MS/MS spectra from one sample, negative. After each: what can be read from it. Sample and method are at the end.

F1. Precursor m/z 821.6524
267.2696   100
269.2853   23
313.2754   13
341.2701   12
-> No confident match or formula. Collision energy 27.5.

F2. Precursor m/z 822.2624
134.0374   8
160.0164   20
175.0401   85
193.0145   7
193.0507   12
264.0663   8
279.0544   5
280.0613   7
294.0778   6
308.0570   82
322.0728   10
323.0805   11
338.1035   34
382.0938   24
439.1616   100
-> No confident match or formula. Collision energy 27.5.

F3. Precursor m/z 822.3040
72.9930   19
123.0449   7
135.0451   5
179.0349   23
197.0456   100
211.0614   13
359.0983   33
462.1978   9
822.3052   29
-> Not annotated. Collision energy 27.5.

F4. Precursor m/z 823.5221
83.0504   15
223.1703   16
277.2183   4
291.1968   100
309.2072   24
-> Unassigned. Collision energy 27.5.

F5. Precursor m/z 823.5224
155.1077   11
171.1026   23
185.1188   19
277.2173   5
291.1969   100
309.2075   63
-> Not annotated. Collision energy 27.5.

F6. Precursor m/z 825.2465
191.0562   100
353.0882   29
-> Unassigned. Collision energy 27.5.

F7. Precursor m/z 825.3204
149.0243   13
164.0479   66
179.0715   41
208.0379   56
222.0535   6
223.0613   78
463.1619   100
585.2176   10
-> No annotation. Collision energy 27.5.

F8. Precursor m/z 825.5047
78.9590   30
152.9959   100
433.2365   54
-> Unassigned. Collision energy 27.5.

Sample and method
Species named by the depositors: Coptis chinensis
MS platform: Q Exactive
Project: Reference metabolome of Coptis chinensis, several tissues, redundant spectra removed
